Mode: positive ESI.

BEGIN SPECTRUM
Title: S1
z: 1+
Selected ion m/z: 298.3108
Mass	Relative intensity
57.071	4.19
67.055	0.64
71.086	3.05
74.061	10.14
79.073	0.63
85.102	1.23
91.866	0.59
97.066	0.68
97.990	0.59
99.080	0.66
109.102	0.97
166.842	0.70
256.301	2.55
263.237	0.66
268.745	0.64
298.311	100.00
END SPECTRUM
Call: Ion C19H40NO+, likely [M+H]+ of C19H39NO; structure open. tR 11.9 min.
Assigned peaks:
  298.311: C19H40NO+ precursor
  256.301: C17H38N+ loss of C2H2O
  109.102: C8H13+
  99.080: C6H11O+
  97.066: C6H9O+
  85.102: C6H13+
  74.061: C3H8NO+
  71.086: C5H11+
  67.055: C5H7+
  57.071: C4H9+
Structure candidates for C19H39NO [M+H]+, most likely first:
  0.18 N-hexadecyl-N-methylacetamide, CCCCCCCCCCCCCCCCN(C)C(C)=O
  0.82 none of these

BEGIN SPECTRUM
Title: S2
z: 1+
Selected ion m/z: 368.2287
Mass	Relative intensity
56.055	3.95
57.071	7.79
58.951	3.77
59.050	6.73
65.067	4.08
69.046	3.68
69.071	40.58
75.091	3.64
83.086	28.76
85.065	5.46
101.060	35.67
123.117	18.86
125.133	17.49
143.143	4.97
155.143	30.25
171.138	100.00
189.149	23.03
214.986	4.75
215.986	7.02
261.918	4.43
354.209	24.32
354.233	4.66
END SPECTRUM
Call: Ion C16H34NO8+, likely [M+NH4]+ of C16H30O8; structure open. tR 11.9 min.
Assigned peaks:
  189.149: C10H21O3+
  171.138: C10H19O2+
  155.143: C10H19O+
  143.143: C9H19O+
  125.133: C9H17+
  123.117: C9H15+
  101.060: C5H9O2+
  85.065: C5H9O+
  83.086: C6H11+
  69.071: C5H9+
  59.050: C3H7O+
  57.071: C4H9+

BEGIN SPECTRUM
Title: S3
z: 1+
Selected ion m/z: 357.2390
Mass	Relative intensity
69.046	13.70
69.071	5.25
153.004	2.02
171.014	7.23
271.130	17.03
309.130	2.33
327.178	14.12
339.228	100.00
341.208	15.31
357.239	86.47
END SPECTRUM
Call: Formula only (level 4): C18H32N2O5, [M+H]+. tR 12.0 min.
Assigned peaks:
  357.239: C18H33N2O5+ precursor
  341.208: C17H29N2O5+ loss of CH4
  339.228: C18H31N2O4+ loss of H2O
  271.130: C12H19N2O5+ loss of C6H14
  69.071: C5H9+
  69.046: C3H5N2+

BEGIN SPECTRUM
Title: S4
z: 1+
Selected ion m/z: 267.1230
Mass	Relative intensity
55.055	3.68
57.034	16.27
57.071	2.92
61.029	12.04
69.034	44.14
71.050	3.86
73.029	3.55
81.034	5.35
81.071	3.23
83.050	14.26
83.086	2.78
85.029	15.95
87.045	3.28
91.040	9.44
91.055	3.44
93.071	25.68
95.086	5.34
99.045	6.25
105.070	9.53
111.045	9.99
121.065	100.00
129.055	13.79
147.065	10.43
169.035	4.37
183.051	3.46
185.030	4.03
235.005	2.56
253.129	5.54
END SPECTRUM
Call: Composition C14H19O5+; not identified further. tR 12.1 min.
Assigned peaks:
  147.065: C6H11O4+
  129.055: C6H9O3+
  121.065: C8H9O+
  111.045: C6H7O2+
  105.070: C8H9+
  99.045: C5H7O2+
  95.086: C7H11+
  93.071: C7H9+
  91.040: C3H7O3+
  85.029: C4H5O2+
  83.050: C5H7O+
  81.034: C5H5O+
  69.034: C4H5O+
  61.029: C2H5O2+
  57.034: C3H5O+
Structure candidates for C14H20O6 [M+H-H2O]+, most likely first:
  0.06 Cc1ccc(C2OC(CO)C(O)C(C(O)CO)O2)cc1
  0.06 Cc1ccc(C2OCC(O)C(C(O)C(O)CO)O2)cc1
  0.88 none of these

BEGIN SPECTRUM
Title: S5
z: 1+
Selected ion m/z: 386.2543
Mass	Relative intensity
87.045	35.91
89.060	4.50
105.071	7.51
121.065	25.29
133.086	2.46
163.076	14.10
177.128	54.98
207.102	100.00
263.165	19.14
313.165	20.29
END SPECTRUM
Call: Ion C20H36NO6+, likely [M+NH4]+ of C20H32O6; structure open. Likely class: Benzene and substituted derivatives. tR 12.1 min.
Assigned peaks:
  313.165: C16H25O6+ loss of C4H11N
  207.102: C12H15O3+
  177.128: C12H17O+
  163.076: C10H11O2+
  121.065: C8H9O+
  105.071: C8H9+
  89.060: C4H9O2+
  87.045: C4H7O2+
Structure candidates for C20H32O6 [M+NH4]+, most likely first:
  0.63 Cc1cc(CCC(=O)OCCOCCOCCO)cc(C(C)(C)C)c1O
  0.37 none of these

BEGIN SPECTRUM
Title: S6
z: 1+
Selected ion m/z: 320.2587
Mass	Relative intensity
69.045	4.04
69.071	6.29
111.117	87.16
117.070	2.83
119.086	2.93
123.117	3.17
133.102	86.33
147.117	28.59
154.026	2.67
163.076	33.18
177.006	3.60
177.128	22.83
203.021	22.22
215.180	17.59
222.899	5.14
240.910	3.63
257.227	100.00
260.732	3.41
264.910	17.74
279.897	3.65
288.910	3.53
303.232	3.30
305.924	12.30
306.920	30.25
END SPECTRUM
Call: Ion C20H34NO2+, likely [M+NH4]+ of C20H30O2; structure open. tR 12.2 min.
Assigned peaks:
  257.227: C19H29+ loss of CH5NO2
  215.180: C16H23+
  177.128: C12H17O+
  163.076: C10H11O2+
  147.117: C11H15+
  133.102: C10H13+
  111.117: C8H15+
  69.071: C5H9+

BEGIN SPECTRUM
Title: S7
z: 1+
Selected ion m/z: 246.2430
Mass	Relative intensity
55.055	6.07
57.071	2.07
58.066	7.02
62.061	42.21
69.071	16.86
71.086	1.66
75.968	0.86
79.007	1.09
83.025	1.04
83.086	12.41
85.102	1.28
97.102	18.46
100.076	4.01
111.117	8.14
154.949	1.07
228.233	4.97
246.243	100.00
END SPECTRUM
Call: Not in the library, but it fragments like N-lauroylethanolamine (CCCCCCCCCCCC(=O)NCCO) offset by +2.0157 = +H2. That gives C14H31NO2 ([M+H]+). Probably two more hydrogens (a reduced form); the site is not known. The link is tentative. tR 12.3 min.
Assigned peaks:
  246.243: C14H32NO2+ precursor
  228.233: C14H30NO+ loss of H2O
  111.117: C8H15+
  97.102: C7H13+
  85.102: C6H13+
  83.086: C6H11+
  71.086: C5H11+
  69.071: C5H9+
  62.061: C2H8NO+
  57.071: C4H9+
  55.055: C4H7+

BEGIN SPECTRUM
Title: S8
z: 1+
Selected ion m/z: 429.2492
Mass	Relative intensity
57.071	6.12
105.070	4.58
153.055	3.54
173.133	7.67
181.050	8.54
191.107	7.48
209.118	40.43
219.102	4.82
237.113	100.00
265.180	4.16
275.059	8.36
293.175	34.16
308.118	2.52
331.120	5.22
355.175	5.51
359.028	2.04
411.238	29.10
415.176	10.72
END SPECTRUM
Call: Composition C22H37O8+; not identified further. tR 12.3 min.
Assigned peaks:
  411.238: C22H35O7+ loss of H2O
  293.175: C17H25O4+
  265.180: C16H25O3+
  237.113: C13H17O4+
  219.102: C13H15O3+
  209.118: C12H17O3+
  191.107: C12H15O2+
  181.050: C9H9O4+
  173.133: C13H17+
  105.070: C8H9+
  57.071: C4H9+

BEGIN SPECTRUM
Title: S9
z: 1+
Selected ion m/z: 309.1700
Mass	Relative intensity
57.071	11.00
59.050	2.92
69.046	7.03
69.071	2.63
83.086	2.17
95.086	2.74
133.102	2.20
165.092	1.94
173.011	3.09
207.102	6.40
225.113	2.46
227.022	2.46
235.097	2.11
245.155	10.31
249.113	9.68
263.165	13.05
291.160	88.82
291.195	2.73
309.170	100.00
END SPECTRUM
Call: Ion C17H25O5+, likely [M+H]+ of C17H24O5; structure open. tR 12.4 min.
Assigned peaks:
  309.170: C17H25O5+ precursor
  291.160: C17H23O4+ loss of H2O
  263.165: C16H23O3+ loss of CH2O2
  249.113: C14H17O4+ loss of C3H8O
  245.155: C16H21O2+ loss of CH2O2 + H2O
  207.102: C12H15O3+
  57.071: C4H9+

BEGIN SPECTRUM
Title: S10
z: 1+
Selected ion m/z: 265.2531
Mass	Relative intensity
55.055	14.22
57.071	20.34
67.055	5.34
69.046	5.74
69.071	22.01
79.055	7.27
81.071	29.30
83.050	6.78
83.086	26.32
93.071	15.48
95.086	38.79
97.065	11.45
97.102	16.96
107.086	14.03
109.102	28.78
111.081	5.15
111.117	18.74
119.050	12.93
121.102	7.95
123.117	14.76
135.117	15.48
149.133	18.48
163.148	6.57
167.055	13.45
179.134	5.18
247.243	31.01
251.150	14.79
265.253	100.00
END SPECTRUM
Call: Composition C18H33O+; not identified further. Likely class: Fatty Acyls. tR 12.5 min.
Assigned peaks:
  265.253: C18H33O+ precursor
  247.243: C18H31+ loss of H2O
  163.148: C12H19+
  149.133: C11H17+
  135.117: C10H15+
  123.117: C9H15+
  121.102: C9H13+
  111.117: C8H15+
  111.081: C7H11O+
  109.102: C8H13+
  107.086: C8H11+
  97.102: C7H13+
  97.065: C6H9O+
  95.086: C7H11+
  93.071: C7H9+
  83.086: C6H11+
  83.050: C5H7O+
  81.071: C6H9+
  79.055: C6H7+
  69.071: C5H9+
  67.055: C5H7+
  57.071: C4H9+
  55.055: C4H7+

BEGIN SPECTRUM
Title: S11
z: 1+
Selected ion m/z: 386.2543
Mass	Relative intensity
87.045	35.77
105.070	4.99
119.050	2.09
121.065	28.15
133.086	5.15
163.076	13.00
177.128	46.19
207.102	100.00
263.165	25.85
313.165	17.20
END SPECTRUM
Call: Ion C20H36NO6+, likely [M+NH4]+ of C20H32O6; structure open. Likely class: Benzene and substituted derivatives. tR 12.5 min.
Assigned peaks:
  313.165: C16H25O6+ loss of C4H11N
  207.102: C12H15O3+
  177.128: C12H17O+
  163.076: C10H11O2+
  133.086: C6H13O3+
  121.065: C8H9O+
  105.070: C8H9+
  87.045: C4H7O2+
Structure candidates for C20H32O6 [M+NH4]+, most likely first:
  0.63 Cc1cc(CCC(=O)OCCOCCOCCO)cc(C(C)(C)C)c1O
  0.37 none of these

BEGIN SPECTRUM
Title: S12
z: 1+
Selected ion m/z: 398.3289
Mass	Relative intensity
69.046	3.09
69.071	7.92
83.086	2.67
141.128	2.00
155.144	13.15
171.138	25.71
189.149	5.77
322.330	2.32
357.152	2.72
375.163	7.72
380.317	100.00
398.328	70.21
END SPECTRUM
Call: Formula only (level 4): ion C23H44NO4+; adduct uncertain. tR 12.5 min.
Assigned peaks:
  398.328: C23H44NO4+ precursor
  380.317: C23H42NO3+ loss of H2O
  189.149: C10H21O3+
  171.138: C10H19O2+
  155.144: C10H19O+
  69.071: C5H9+

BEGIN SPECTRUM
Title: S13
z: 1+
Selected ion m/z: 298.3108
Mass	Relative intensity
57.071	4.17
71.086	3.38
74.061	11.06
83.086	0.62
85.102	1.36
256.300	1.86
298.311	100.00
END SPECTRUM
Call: Ion C19H40NO+, likely [M+H]+ of C19H39NO; structure open. tR 12.6 min.
Assigned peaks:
  298.311: C19H40NO+ precursor
  256.300: C17H38N+ loss of C2H2O
  85.102: C6H13+
  83.086: C6H11+
  74.061: C3H8NO+
  71.086: C5H11+
  57.071: C4H9+
Structure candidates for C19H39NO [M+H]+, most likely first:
  0.18 N-hexadecyl-N-methylacetamide, CCCCCCCCCCCCCCCCN(C)C(C)=O
  0.82 none of these

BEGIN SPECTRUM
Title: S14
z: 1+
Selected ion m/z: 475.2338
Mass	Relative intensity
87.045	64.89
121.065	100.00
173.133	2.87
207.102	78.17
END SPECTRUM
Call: Ion formula probably C26H35O8+. tR 12.6 min.
Assigned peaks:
  207.102: C12H15O3+
  121.065: C8H9O+
  87.045: C4H7O2+
Structure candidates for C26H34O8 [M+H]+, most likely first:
  0.22 Cc1cc(CCC(=O)OCCOCCOCCOC(=O)CCc2ccc(O)c(C)c2)ccc1O
  0.05 COc1ccc(CCC(=O)OCCOCCOCCOC(=O)CCc2ccc(OC)cc2)cc1 (in silico)
  0.73 none of these

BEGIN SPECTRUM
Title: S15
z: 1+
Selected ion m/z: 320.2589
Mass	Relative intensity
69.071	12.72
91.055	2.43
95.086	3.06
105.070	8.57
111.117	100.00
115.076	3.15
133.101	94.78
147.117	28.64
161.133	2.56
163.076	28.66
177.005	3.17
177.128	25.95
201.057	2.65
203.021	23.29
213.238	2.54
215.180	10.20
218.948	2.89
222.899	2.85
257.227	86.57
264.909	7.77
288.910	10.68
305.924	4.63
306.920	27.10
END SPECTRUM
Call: Ion C20H34NO2+, likely [M+NH4]+ of C20H30O2; structure open. tR 12.6 min.
Assigned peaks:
  257.227: C19H29+ loss of CH5NO2
  215.180: C16H23+
  177.128: C12H17O+
  163.076: C10H11O2+
  147.117: C11H15+
  133.101: C10H13+
  111.117: C8H15+
  105.070: C8H9+
  69.071: C5H9+

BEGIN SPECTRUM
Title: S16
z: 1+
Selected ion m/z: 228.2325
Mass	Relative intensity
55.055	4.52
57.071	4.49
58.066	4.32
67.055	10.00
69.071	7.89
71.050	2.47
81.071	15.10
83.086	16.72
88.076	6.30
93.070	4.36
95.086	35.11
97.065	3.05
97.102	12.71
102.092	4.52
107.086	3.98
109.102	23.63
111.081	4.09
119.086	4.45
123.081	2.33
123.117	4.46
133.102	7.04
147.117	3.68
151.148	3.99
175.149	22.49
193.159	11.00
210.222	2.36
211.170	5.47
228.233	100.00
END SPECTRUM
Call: Ion C14H30NO+, likely [M+H]+ of C14H29NO; structure open. tR 12.6 min.
Assigned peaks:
  228.233: C14H30NO+ precursor
  210.222: C14H28N+ loss of H2O
  151.148: C11H19+ loss of C3H11NO
  123.117: C9H15+
  111.081: C7H11O+
  109.102: C8H13+
  107.086: C8H11+
  102.092: C5H12NO+
  97.102: C7H13+
  97.065: C6H9O+
  95.086: C7H11+
  93.070: C7H9+
  88.076: C4H10NO+
  83.086: C6H11+
  81.071: C6H9+
  71.050: C4H7O+
  69.071: C5H9+
  67.055: C5H7+
  58.066: C3H8N+
  57.071: C4H9+
  55.055: C4H7+
Structure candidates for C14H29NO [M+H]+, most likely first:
  0.27 2-aminotetradec-3-en-1-ol, CCCCCCCCCCC=CC(N)CO
  0.73 none of these

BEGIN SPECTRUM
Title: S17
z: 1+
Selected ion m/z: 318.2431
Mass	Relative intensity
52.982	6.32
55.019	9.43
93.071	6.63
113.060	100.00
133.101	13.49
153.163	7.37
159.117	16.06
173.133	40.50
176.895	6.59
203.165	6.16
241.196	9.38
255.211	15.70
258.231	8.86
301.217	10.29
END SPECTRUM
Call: Composition C20H32NO2+; not identified further. Likely class: Prenol lipids. tR 12.6 min.
Assigned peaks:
  301.217: C20H29O2+ loss of NH3
  255.211: C19H27+ loss of CH5NO2
  241.196: C18H25+ loss of C2H7NO2
  173.133: C13H17+
  159.117: C12H15+
  133.101: C10H13+
  113.060: C6H9O2+
  93.071: C7H9+
  55.019: C3H3O+
Structure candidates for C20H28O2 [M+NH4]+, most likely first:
  0.41 dehydroabietic acid, CC(C)c1ccc2c(c1)CCC1C(C)(C(=O)O)CCCC21C
  0.07 CC(C)(O)c1ccc2c(c1)CCC1C(C)(C=O)CCCC21C
  0.03 CCc1c(C)ccc2c1CCC1C(C)(C(=O)O)CCCC21C
  0.49 none of these

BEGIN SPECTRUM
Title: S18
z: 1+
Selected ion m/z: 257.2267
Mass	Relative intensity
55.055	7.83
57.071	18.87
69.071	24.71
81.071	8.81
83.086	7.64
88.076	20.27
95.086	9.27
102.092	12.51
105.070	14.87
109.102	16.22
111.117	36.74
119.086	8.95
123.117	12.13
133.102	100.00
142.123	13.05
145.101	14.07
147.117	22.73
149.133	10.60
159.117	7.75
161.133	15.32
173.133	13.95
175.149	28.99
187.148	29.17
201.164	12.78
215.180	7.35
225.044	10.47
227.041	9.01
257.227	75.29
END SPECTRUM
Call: Composition C19H29+; not identified further. tR 12.7 min.
Assigned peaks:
  257.227: C19H29+ precursor
  215.180: C16H23+ loss of C3H6
  201.164: C15H21+ loss of C4H8
  187.148: C14H19+ loss of C5H10
  175.149: C13H19+ loss of C6H10
  173.133: C13H17+ loss of C6H12
  161.133: C12H17+ loss of C7H12
  159.117: C12H15+ loss of C7H14
  149.133: C11H17+
  147.117: C11H15+
  145.101: C11H13+
  133.102: C10H13+
  123.117: C9H15+
  119.086: C9H11+
  111.117: C8H15+
  109.102: C8H13+
  105.070: C8H9+
  95.086: C7H11+
  83.086: C6H11+
  81.071: C6H9+
  69.071: C5H9+
  57.071: C4H9+
  55.055: C4H7+

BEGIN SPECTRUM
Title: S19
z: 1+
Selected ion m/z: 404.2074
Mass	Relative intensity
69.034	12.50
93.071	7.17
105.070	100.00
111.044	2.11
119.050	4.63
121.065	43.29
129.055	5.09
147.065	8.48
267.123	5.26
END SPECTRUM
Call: Ion C22H30NO6+, likely [M+NH4]+ of C22H26O6; structure open. tR 12.7 min.
Assigned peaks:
  267.123: C14H19O5+
  147.065: C6H11O4+
  129.055: C6H9O3+
  121.065: C8H9O+
  119.050: C8H7O+
  105.070: C8H9+
  93.071: C7H9+
  69.034: C4H5O+
Structure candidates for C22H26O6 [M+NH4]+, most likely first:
  0.47 Cc1ccc(C2OC3COC(c4ccc(C)cc4)OC3C(C(O)CO)O2)cc1
  0.09 Cc1ccc(C2OCC(C(O)C(O)C3COC(c4ccc(C)cc4)O3)O2)cc1
  0.04 Cc1ccccc1C1OC2COC(c3ccccc3C)OC2C(C(O)CO)O1
  0.03 Cc1ccc(C2OCC(C3OC(c4ccc(C)cc4)OC3C(O)CO)O2)cc1
  0.37 none of these

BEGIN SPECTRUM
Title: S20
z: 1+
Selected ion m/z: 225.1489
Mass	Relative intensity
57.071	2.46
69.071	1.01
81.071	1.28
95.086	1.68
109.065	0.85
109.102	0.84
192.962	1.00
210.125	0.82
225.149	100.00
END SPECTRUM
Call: Ion C13H21O3+, likely [M+H]+ of C13H20O3; structure open. Likely class: Pyrans. tR 12.7 min.
Assigned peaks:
  225.149: C13H21O3+ precursor
  210.125: C12H18O3+•
  109.102: C8H13+
  109.065: C7H9O+
  95.086: C7H11+
  81.071: C6H9+
  69.071: C5H9+
  57.071: C4H9+

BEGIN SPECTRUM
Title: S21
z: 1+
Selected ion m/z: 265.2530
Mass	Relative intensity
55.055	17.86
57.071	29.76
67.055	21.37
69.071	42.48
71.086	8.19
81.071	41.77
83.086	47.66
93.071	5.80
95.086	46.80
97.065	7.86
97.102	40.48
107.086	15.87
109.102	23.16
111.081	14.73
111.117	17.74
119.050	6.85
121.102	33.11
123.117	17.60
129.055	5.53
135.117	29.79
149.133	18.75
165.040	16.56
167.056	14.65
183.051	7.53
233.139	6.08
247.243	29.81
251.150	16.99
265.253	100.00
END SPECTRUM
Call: Composition C18H33O+; not identified further. Likely class: Fatty Acyls. tR 12.8 min.
Assigned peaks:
  265.253: C18H33O+ precursor
  247.243: C18H31+ loss of H2O
  149.133: C11H17+
  135.117: C10H15+
  123.117: C9H15+
  121.102: C9H13+
  111.117: C8H15+
  111.081: C7H11O+
  109.102: C8H13+
  107.086: C8H11+
  97.102: C7H13+
  97.065: C6H9O+
  95.086: C7H11+
  93.071: C7H9+
  83.086: C6H11+
  81.071: C6H9+
  71.086: C5H11+
  69.071: C5H9+
  67.055: C5H7+
  57.071: C4H9+
  55.055: C4H7+

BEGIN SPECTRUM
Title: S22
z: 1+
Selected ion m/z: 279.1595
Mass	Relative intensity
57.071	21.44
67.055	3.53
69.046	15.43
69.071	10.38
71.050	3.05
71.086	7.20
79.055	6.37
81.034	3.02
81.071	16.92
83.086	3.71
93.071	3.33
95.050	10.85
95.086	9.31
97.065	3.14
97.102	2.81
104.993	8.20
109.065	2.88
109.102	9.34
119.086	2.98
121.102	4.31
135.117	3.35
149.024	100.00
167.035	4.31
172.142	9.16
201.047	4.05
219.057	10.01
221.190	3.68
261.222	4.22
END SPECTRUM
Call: Ion C16H23O4+, likely [M+H]+ of C16H22O4; structure open. Likely class: Benzene and substituted derivatives. tR 12.9 min.
Assigned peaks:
  167.035: C8H7O4+
  149.024: C8H5O3+
  121.102: C9H13+
  109.102: C8H13+
  95.086: C7H11+
  95.050: C6H7O+
  81.071: C6H9+
  79.055: C6H7+
  71.086: C5H11+
  69.071: C5H9+
  57.071: C4H9+
Structure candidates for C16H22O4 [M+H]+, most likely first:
  0.17 Dibutyl phthalate, CCCCOC(=O)c1ccccc1C(=O)OCCCC
  0.07 Dibutyl terephthalate, CCCCOC(=O)c1ccc(C(=O)OCCCC)cc1
  0.06 Mono(2-ethylhexyl) terephthalate, CCCCC(CC)COC(=O)c1ccc(C(=O)O)cc1
  0.05 Diisobutyl phthalate, CC(C)COC(=O)c1ccccc1C(=O)OCC(C)C
  0.04 Octyl hydrogen phthalate, CCCCCCCCOC(=O)c1ccccc1C(=O)O
  0.61 none of these

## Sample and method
MS platform: Q Exactive
Study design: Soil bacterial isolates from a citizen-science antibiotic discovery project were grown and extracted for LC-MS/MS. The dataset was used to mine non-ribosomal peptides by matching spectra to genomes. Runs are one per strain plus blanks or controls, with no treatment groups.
This injection: run type: blank
Study: Tiny Earth JGI strains Batch 1
